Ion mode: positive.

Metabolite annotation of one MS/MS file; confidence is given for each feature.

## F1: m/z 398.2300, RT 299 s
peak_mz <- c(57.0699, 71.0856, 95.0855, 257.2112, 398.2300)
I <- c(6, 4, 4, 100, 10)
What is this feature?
Ion formula C17H37NO7P+; adduct and structure open. Class: Glycerophospholipids. Confidence 1.00.
Peak formulas, by exact mass: 57.0699: C4H9+; 257.2112: C15H29O3+ (loss of C2H8NO4P); 398.2300: C17H37NO7P+ precursor

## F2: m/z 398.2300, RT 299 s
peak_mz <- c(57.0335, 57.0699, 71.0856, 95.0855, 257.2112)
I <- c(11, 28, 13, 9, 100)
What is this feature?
[M+H]+ of LPE 12:0, C17H36NO7P (rule-based lipid annotation).
Peak formulas, by exact mass: 57.0335: C3H5O+; 57.0699: C4H9+; 71.0856: C5H11+; 95.0855: C7H11+; 257.2112: C15H29O3+ (loss of C2H8NO4P)

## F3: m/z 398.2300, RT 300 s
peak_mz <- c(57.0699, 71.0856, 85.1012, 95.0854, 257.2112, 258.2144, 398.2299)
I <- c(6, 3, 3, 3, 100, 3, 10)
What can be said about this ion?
Level 3: LPE 12:0 | C17H36NO7P | [M+H]+. The spectrum gives chain length, not branching or attachment site.
Peak formulas, by exact mass: 57.0699: C4H9+; 257.2112: C15H29O3+ (loss of C2H8NO4P); 398.2299: C17H37NO7P+ precursor

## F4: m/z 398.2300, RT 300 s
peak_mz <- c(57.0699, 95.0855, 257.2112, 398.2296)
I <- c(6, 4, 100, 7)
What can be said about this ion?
Ion formula C17H37NO7P+; adduct and structure open. Class: Glycerophospholipids. Confidence 1.00.
Peak formulas, by exact mass: 57.0699: C4H9+; 257.2112: C15H29O3+ (loss of C2H8NO4P); 398.2296: C17H37NO7P+ precursor

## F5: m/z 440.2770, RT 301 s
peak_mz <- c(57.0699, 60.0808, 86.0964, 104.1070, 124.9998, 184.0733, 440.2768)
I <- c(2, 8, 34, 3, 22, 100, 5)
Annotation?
Lipid: LPC 12:0 (C20H42NO7P, [M+H]+). The spectrum gives chain length, not branching or attachment site.
Peak formulas, by exact mass: 60.0808: C3H10N+; 86.0964: C5H12N+; 124.9998: C2H6O4P+; 184.0733: C5H15NO4P+; 440.2768: C20H43NO7P+ precursor

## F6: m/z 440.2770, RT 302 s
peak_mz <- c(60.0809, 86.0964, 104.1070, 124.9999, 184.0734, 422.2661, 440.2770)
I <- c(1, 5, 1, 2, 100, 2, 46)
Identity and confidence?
Lipid LPC 12:0 (C20H42NO7P, [M+H]+); chains and positions are not fixed. Confidence 0.93.
Peak formulas, by exact mass: 86.0964: C5H12N+; 184.0734: C5H15NO4P+; 440.2770: C20H43NO7P+ precursor

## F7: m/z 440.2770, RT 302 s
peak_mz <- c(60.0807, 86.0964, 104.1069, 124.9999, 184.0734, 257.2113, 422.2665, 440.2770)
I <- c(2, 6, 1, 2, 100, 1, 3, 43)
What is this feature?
Lipid LPC 12:0 (C20H42NO7P, [M+H]+); chains and positions are not fixed. Confidence 0.94.
Peak formulas, by exact mass: 86.0964: C5H12N+; 184.0734: C5H15NO4P+; 440.2770: C20H43NO7P+ precursor

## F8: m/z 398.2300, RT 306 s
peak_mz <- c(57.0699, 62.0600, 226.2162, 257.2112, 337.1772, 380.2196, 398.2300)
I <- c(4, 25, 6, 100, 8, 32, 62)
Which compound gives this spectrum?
LPE 12:0, C17H36NO7P, [M+H]+; lysophosphatidylethanolamine by its class-specific fragments. Branching and the place of the chain on the backbone are not determined.
Peak formulas, by exact mass: 57.0699: C4H9+; 62.0600: C2H8NO+; 226.2162: C14H28NO+ (loss of C3H9O6P); 257.2112: C15H29O3+ (loss of C2H8NO4P); 337.1772: C15H30O6P+ (loss of C2H7NO); 380.2196: C17H35NO6P+ (loss of H2O); 398.2300: C17H37NO7P+ precursor

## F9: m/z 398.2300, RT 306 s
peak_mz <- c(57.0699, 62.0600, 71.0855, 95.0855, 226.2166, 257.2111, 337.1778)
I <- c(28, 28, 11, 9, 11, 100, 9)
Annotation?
[M+H]+ of LPE 12:0, C17H36NO7P (rule-based lipid annotation).
Peak formulas, by exact mass: 57.0699: C4H9+; 62.0600: C2H8NO+; 71.0855: C5H11+; 95.0855: C7H11+; 226.2166: C14H28NO+ (loss of C3H9O6P); 257.2111: C15H29O3+ (loss of C2H8NO4P); 337.1778: C15H30O6P+ (loss of C2H7NO)

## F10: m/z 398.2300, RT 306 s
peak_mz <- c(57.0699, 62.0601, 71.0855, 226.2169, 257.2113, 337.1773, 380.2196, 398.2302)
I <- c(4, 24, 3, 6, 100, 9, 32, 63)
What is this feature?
LPE 12:0, C17H36NO7P, [M+H]+; lysophosphatidylethanolamine by its class-specific fragments.
Peak formulas, by exact mass: 57.0699: C4H9+; 62.0601: C2H8NO+; 226.2169: C14H28NO+ (loss of C3H9O6P); 257.2113: C15H29O3+ (loss of C2H8NO4P); 337.1773: C15H30O6P+ (loss of C2H7NO); 380.2196: C17H35NO6P+ (loss of H2O); 398.2302: C17H37NO7P+ precursor

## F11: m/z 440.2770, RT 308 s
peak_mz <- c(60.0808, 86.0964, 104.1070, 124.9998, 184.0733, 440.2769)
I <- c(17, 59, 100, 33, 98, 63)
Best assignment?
Level 3: LPC 12:0 | C20H42NO7P | [M+H]+. Branching and the place of the chain on the backbone are not determined.
Peak formulas, by exact mass: 60.0808: C3H10N+; 86.0964: C5H12N+; 104.1070: C5H14NO+; 124.9998: C2H6O4P+; 184.0733: C5H15NO4P+; 440.2769: C20H43NO7P+ precursor

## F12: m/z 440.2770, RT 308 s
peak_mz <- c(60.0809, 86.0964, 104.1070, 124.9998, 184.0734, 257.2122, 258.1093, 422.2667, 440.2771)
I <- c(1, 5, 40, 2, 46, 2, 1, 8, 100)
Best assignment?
Level 3: LPC 12:0 | C20H42NO7P | [M+H]+. The spectrum gives chain length, not branching or attachment site.
Peak formulas, by exact mass: 86.0964: C5H12N+; 104.1070: C5H14NO+; 124.9998: C2H6O4P+; 184.0734: C5H15NO4P+; 422.2667: C20H41NO6P+ (loss of H2O); 440.2771: C20H43NO7P+ precursor
